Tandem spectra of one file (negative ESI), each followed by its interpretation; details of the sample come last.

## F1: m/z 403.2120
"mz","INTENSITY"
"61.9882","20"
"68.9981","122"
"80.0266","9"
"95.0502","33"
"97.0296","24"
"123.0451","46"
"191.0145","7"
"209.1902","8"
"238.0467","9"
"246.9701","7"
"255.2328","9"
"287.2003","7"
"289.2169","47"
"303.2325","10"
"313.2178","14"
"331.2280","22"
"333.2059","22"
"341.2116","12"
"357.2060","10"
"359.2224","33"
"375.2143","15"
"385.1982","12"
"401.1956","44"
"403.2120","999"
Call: The ion is C23H31O6-. CE 27.5.
Assigned peaks: 403.2120 C23H31O6- (precursor); 359.2224 C22H31O4-; 341.2116 C22H29O3-; 331.2280 C21H31O3-; 313.2178 C21H29O2-; 303.2325 C20H31O2-; 289.2169 C19H29O2-; 123.0451 C7H7O2-; 97.0296 C5H5O2-; 95.0502 C6H7O-; 68.9981 C3HO2-

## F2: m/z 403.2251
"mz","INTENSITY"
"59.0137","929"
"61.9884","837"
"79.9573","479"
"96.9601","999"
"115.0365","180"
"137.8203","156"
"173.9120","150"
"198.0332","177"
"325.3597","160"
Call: Not annotated. CE 27.5.

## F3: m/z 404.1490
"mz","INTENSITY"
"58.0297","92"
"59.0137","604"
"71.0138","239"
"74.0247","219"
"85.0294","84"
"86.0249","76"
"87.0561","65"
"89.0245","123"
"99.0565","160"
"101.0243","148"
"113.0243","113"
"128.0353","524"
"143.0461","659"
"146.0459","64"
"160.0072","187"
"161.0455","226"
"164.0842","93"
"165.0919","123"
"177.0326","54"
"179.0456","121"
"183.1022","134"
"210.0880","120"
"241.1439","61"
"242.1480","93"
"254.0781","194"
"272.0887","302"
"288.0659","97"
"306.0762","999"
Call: Likely formula C16H27N3O7S ([M-H]-, ion C16H26N3O7S-). Likely class: Carboxylic acids and derivatives. CE 27.5.
Assigned peaks: 306.0762 C10H16N3O6S-; 288.0659 C10H14N3O5S-; 272.0887 C10H14N3O6-; 254.0781 C10H12N3O5-; 210.0880 C9H12N3O3-; 183.1022 C10H15O3-; 179.0456 C8H7N2O3-; 165.0919 C10H13O2-; 164.0842 C8H10N3O-; 161.0455 C6H9O5-; 160.0072 C5H6NO3S-; 146.0459 C5H8NO4-; 143.0461 C5H7N2O3-; 128.0353 C5H6NO3-; 113.0243 C5H5O3-; 101.0243 C4H5O3-; 99.0565 C4H7N2O-; 89.0245 C3H5O3-; 87.0561 C3H7N2O-; 86.0249 C3H4NO2-; 85.0294 C4H5O2-; 74.0247 C2H4NO2-; 71.0138 C3H3O2-; 59.0137 C2H3O2-; 58.0297 C2H4NO-
Ranked candidates for C16H27N3O7S [M-H]-: 0.20 CCCC(CC=O)SCC(NC(=O)CCC(N)C(=O)O)C(=O)NCC(=O)O; 0.80 not listed

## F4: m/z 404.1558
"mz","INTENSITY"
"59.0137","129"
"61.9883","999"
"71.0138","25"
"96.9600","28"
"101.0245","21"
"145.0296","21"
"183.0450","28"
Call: Ion formula probably C17H26NO10-. CE 27.5.
Assigned peaks: 59.0137 C2H3O2-

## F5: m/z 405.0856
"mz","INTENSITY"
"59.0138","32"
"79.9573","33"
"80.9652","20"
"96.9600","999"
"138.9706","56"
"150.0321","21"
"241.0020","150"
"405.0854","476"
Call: Likely formula C16H22O10S ([M-H]-, ion C16H21O10S-). CE 27.5.
Assigned peaks: 405.0854 C16H21O10S- (precursor); 241.0020 C6H9O8S-; 138.9706 C2H3O5S-; 96.9600 HO4S-

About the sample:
Study organism: Salix chienii
Mass spectrometer: Q Exactive
Study: Reference metabolome of Salix chienii, several tissues, redundant spectra removed
